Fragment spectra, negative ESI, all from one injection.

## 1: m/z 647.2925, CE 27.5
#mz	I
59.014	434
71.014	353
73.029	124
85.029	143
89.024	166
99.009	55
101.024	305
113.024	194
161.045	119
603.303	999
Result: Ion formula C30H47O15-; adduct and structure open. Estimated probability 0.97.
Peaks:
  59.014 C2H3O2-
  71.014 C3H3O2-
  73.029 C3H5O2-
  85.029 C4H5O2-
  89.024 C3H5O3-
  99.009 C4H3O3-
  101.024 C4H5O3-
  113.024 C5H5O3-
  161.045 C6H9O5-
  603.303 C29H47O13- loss of CO2

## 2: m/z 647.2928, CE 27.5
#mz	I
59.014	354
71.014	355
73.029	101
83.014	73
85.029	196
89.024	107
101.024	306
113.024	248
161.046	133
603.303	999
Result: Ion formula C30H47O15-; adduct and structure open. Estimated probability 0.97.
Peaks:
  59.014 C2H3O2-
  71.014 C3H3O2-
  73.029 C3H5O2-
  83.014 C4H3O2-
  85.029 C4H5O2-
  89.024 C3H5O3-
  101.024 C4H5O3-
  113.024 C5H5O3-
  161.046 C6H9O5-
  603.303 C29H47O13- loss of CO2

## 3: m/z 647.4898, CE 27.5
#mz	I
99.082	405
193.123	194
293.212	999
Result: Ion formula C39H67O7-; adduct and structure open. Estimated probability 0.95.
Structure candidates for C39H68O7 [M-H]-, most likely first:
  Uvaricin, CCCCCCCCCCC(OC(C)=O)C1CCC(C2CCC(C(O)CCCCCCCCCCCCC3=CC(C)OC3=O)O2)O1 (0.30)
  not listed (0.70)
Peaks:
  99.082 C6H11O-
  193.123 C12H17O2-
  293.212 C18H29O3-

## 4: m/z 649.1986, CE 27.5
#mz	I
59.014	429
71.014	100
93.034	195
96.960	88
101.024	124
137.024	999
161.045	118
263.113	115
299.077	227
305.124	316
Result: Ion formula C27H37O18-; adduct and structure open. Estimated probability 0.91.
Peaks:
  59.014 C2H3O2-
  71.014 C3H3O2-
  93.034 C6H5O-
  101.024 C4H5O3-
  137.024 C7H5O3-
  161.045 C6H9O5-
  305.124 C13H21O8-

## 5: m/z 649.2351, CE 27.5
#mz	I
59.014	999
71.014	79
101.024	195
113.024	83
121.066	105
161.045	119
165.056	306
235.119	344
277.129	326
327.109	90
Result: Best ion formula, uncertain: C28H41O17-. Estimated probability 0.81.
Peaks:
  59.014 C2H3O2-
  71.014 C3H3O2-
  101.024 C4H5O3-
  113.024 C5H5O3-
  121.066 C8H9O-
  161.045 C6H9O5-
  165.056 C9H9O3-
  235.119 C10H19O6-
  277.129 C12H21O7-
  327.109 C15H19O8-

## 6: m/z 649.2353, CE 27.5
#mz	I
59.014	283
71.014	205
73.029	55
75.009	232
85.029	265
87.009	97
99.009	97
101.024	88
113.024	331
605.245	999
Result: Ion formula C28H41O17-; adduct and structure open. Estimated probability 0.98.
Peaks:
  59.014 C2H3O2-
  71.014 C3H3O2-
  73.029 C3H5O2-
  75.009 C2H3O3-
  85.029 C4H5O2-
  87.009 C3H3O3-
  99.009 C4H3O3-
  101.024 C4H5O3-
  113.024 C5H5O3-
  605.245 C27H41O15- loss of CO2

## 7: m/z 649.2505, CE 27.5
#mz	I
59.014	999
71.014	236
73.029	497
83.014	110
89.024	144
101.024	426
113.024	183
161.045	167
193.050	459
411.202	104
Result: Likely formula C32H42O14 ([M-H]-, ion C32H41O14-). Estimated probability 0.84.
Structure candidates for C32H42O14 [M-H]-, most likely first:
  CC1(C)OC2CC(=O)OCC23C1CC(=O)C1(C)C3CCC(C)(C(OC2OC(CO)C(O)C(O)C2O)c2ccoc2)C12OC2C(=O)O (0.44)
  not listed (0.56)
Peaks:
  59.014 C2H3O2-
  71.014 C3H3O2-
  73.029 C3H5O2-
  83.014 C4H3O2-
  89.024 C3H5O3-
  101.024 C4H5O3-
  113.024 C5H5O3-
  161.045 C6H9O5-
  193.050 C10H9O4-
  411.202 C21H31O8-

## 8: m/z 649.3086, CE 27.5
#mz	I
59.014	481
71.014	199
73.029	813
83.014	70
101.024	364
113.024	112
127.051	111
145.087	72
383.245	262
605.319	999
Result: Best ion formula, uncertain: C30H49O15-. Estimated probability 0.87.
Peaks:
  59.014 C2H3O2-
  71.014 C3H3O2-
  73.029 C3H5O2-
  83.014 C4H3O2-
  101.024 C4H5O3-
  113.024 C5H5O3-
  145.087 C7H13O3-
  383.245 C21H35O6-
  605.319 C29H49O13- loss of CO2

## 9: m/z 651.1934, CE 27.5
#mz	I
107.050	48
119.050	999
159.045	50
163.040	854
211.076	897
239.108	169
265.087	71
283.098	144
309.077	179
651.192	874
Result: Likely formula C30H36O16 ([M-H]-, ion C30H35O16-). Estimated probability 0.96.
Peaks:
  107.050 C7H7O-
  119.050 C8H7O-
  159.045 C10H7O2-
  163.040 C9H7O3-
  211.076 C14H11O2-
  239.108 C16H15O2-
  265.087 C17H13O3-
  283.098 C17H15O4-
  309.077 C18H13O5-
  651.192 precursor

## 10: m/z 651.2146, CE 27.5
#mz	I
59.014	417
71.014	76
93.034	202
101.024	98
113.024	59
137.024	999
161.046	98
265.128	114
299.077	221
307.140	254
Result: Best ion formula, uncertain: C27H39O18-. Estimated probability 0.89.
Peaks:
  59.014 C2H3O2-
  71.014 C3H3O2-
  93.034 C6H5O-
  101.024 C4H5O3-
  113.024 C5H5O3-
  137.024 C7H5O3-
  161.046 C6H9O5-
  299.077 C13H15O8-
  307.140 C13H23O8-

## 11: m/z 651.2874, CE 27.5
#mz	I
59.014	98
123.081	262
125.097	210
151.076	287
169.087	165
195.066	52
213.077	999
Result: Level 4: C29H47O16-.
Peaks:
  59.014 C2H3O2-
  123.081 C8H11O-
  125.097 C8H13O-
  151.076 C9H11O2-
  169.087 C9H13O3-
  195.066 C10H11O4-
  213.077 C10H13O5-

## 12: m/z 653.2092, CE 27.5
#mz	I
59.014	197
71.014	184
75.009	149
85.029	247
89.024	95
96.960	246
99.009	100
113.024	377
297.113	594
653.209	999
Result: Likely formula C30H38O16 ([M-H]-, ion C30H37O16-). Estimated probability 0.98.
Peaks:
  59.014 C2H3O2-
  71.014 C3H3O2-
  75.009 C2H3O3-
  85.029 C4H5O2-
  89.024 C3H5O3-
  99.009 C4H3O3-
  113.024 C5H5O3-
  297.113 C18H17O4-
  653.209 precursor

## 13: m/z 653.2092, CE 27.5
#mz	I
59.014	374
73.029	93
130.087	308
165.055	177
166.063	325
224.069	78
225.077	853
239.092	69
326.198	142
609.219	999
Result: Likely formula C30H38O16 ([M-H]-, ion C30H37O16-). Estimated probability 0.95.
Peaks:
  59.014 C2H3O2-
  73.029 C3H5O2-
  165.055 C9H9O3-
  166.063 C9H10O3-•
  225.077 C11H13O5-
  239.092 C12H15O5-
  609.219 C29H37O14- loss of CO2

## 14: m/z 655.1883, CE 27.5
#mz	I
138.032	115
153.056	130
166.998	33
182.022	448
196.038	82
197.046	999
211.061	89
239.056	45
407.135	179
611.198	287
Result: Likely formula C29H36O17 ([M-H]-, ion C29H35O17-). Likely class: Tannins. Estimated probability 0.84.
Peaks:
  138.032 C7H6O3-•
  153.056 C8H9O3-
  182.022 C8H6O5-•
  197.046 C9H9O5-
  211.061 C10H11O5-
  239.056 C11H11O6-
  407.135 C20H23O9-
  611.198 C28H35O15- loss of CO2

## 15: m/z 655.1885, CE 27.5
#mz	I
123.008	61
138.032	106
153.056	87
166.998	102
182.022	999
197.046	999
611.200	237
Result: Likely formula C29H36O17 ([M-H]-, ion C29H35O17-). Likely class: Tannins. Estimated probability 0.85.
Peaks:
  138.032 C7H6O3-•
  153.056 C8H9O3-
  182.022 C8H6O5-•
  197.046 C9H9O5-
  611.200 C28H35O15- loss of CO2

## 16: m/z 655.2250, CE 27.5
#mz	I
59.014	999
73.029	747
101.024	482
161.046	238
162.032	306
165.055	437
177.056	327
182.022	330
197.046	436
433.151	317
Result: Ion formula C30H39O16-; adduct and structure open. Estimated probability 0.99.
Peaks:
  59.014 C2H3O2-
  73.029 C3H5O2-
  101.024 C4H5O3-
  161.046 C6H9O5-
  162.032 C9H6O3-•
  165.055 C9H9O3-
  177.056 C10H9O3-
  182.022 C8H6O5-•
  197.046 C9H9O5-
  433.151 C22H25O9-

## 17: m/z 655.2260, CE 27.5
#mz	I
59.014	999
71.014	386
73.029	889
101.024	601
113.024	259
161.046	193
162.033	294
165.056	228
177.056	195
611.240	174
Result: Ion formula C30H39O16-; adduct and structure open. Estimated probability 0.99.
Peaks:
  59.014 C2H3O2-
  71.014 C3H3O2-
  73.029 C3H5O2-
  101.024 C4H5O3-
  113.024 C5H5O3-
  161.046 C6H9O5-
  162.033 C9H6O3-•
  165.056 C9H9O3-
  177.056 C10H9O3-

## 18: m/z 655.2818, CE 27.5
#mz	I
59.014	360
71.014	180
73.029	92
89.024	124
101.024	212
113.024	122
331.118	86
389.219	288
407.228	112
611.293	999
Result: Best ion formula, uncertain: C28H47O17-. Estimated probability 0.61.
Peaks:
  59.014 C2H3O2-
  71.014 C3H3O2-
  73.029 C3H5O2-
  89.024 C3H5O3-
  101.024 C4H5O3-
  113.024 C5H5O3-
  331.118 C18H19O6-
  389.219 C19H33O8-
  407.228 C19H35O9-
  611.293 C27H47O15- loss of CO2

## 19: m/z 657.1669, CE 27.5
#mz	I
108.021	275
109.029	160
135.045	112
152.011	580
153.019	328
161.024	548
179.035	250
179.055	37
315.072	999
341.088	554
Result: Ion formula C28H33O18-; adduct and structure open. Estimated probability 0.99.
Peaks:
  108.021 C6H4O2-•
  109.029 C6H5O2-
  135.045 C8H7O2-
  152.011 C7H4O4-•
  153.019 C7H5O4-
  161.024 C9H5O3-
  179.035 C9H7O4-
  315.072 C13H15O9-
  341.088 C15H17O9-

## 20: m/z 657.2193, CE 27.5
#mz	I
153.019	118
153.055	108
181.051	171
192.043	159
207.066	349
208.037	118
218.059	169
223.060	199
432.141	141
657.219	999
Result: Likely formula C33H38O14 ([M-H]-, ion C33H37O14-). Likely class: Furanoid lignans. Estimated probability 0.98.
Peaks:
  153.019 C7H5O4-
  153.055 C8H9O3-
  181.051 C9H9O4-
  192.043 C10H8O4-•
  207.066 C11H11O4-
  208.037 C10H8O5-•
  218.059 C12H10O4-•
  657.219 precursor

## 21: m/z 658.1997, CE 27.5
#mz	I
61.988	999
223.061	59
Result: The ion is best explained as C28H36NO17-.
Peaks:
  223.061 C11H11O5-

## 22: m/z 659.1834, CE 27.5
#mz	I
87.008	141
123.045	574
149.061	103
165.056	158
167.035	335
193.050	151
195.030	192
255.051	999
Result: Ion formula C28H35O18-; adduct and structure open. Estimated probability 0.96.
Peaks:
  87.008 C3H3O3-
  123.045 C7H7O2-
  149.061 C9H9O2-
  165.056 C9H9O3-
  167.035 C8H7O4-
  193.050 C10H9O4-
  195.030 C9H7O5-
  255.051 C11H11O7-

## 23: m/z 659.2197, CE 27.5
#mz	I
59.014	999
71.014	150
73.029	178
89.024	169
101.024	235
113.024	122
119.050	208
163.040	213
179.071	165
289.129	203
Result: Best ion formula, uncertain: C29H39O17-. Estimated probability 0.83.
Peaks:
  59.014 C2H3O2-
  71.014 C3H3O2-
  73.029 C3H5O2-
  89.024 C3H5O3-
  101.024 C4H5O3-
  113.024 C5H5O3-
  119.050 C8H7O-
  163.040 C9H7O3-
  179.071 C10H11O3-
  289.129 C13H21O7-

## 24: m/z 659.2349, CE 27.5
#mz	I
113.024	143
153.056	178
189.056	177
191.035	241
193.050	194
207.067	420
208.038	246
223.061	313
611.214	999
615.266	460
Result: Likely formula C33H40O14 ([M-H]-, ion C33H39O14-). Likely class: Furanoid lignans. Estimated probability 0.95.
Peaks:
  113.024 C5H5O3-
  153.056 C8H9O3-
  189.056 C11H9O3-
  191.035 C10H7O4-
  193.050 C10H9O4-
  207.067 C11H11O4-
  208.038 C10H8O5-•
  223.061 C11H11O5-
  611.214 C32H35O12- loss of CH4O2

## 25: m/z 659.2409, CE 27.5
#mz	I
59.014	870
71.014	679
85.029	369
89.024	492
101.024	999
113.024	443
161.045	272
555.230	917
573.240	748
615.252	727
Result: Ion formula C26H43O19-; adduct and structure open. Likely class: Organooxygen compounds. Estimated probability 0.95.
Peaks:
  59.014 C2H3O2-
  71.014 C3H3O2-
  85.029 C4H5O2-
  89.024 C3H5O3-
  101.024 C4H5O3-
  113.024 C5H5O3-
  161.045 C6H9O5-
  555.230 C23H39O15-
  573.240 C23H41O16- loss of C3H2O3
  615.252 C25H43O17- loss of CO2

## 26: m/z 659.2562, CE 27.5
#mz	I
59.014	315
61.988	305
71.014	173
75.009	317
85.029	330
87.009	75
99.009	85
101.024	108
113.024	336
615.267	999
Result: Ion formula C30H43O16-; adduct and structure open. Estimated probability 0.99.
Peaks:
  59.014 C2H3O2-
  71.014 C3H3O2-
  75.009 C2H3O3-
  85.029 C4H5O2-
  87.009 C3H3O3-
  99.009 C4H3O3-
  101.024 C4H5O3-
  113.024 C5H5O3-
  615.267 C29H43O14- loss of CO2

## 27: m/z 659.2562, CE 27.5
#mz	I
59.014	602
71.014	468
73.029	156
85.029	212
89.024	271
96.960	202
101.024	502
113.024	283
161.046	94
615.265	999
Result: Likely formula C30H44O16 ([M-H]-, ion C30H43O16-). Estimated probability 0.95.
Peaks:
  59.014 C2H3O2-
  71.014 C3H3O2-
  73.029 C3H5O2-
  85.029 C4H5O2-
  89.024 C3H5O3-
  101.024 C4H5O3-
  113.024 C5H5O3-
  161.046 C6H9O5-
  615.265 C29H43O14- loss of CO2

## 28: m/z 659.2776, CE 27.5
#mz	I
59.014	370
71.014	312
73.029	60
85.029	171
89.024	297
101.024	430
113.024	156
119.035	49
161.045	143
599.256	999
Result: Ion formula C27H47O18-; adduct and structure open. Estimated probability 0.94.
Peaks:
  59.014 C2H3O2-
  71.014 C3H3O2-
  73.029 C3H5O2-
  85.029 C4H5O2-
  89.024 C3H5O3-
  101.024 C4H5O3-
  113.024 C5H5O3-
  119.035 C4H7O4-
  161.045 C6H9O5-
  599.256 C25H43O16- loss of C2H4O2

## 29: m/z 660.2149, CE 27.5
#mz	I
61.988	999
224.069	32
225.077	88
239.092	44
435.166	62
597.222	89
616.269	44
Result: Precursor ion composition C28H38NO17-; no structure assigned.
Peaks:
  225.077 C11H13O5-
  435.166 C22H27O9-

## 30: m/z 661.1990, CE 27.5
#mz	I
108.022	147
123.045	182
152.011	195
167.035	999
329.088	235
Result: Likely formula C28H38O18 ([M-H]-, ion C28H37O18-). Likely class: Tannins. Estimated probability 0.85.
Peaks:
  108.022 C6H4O2-•
  123.045 C7H7O2-
  152.011 C7H4O4-•
  167.035 C8H7O4-
  329.088 C14H17O9-

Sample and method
Source given for the study: Selaginella moellendorffii
Mass spectrometer: Q Exactive
Project: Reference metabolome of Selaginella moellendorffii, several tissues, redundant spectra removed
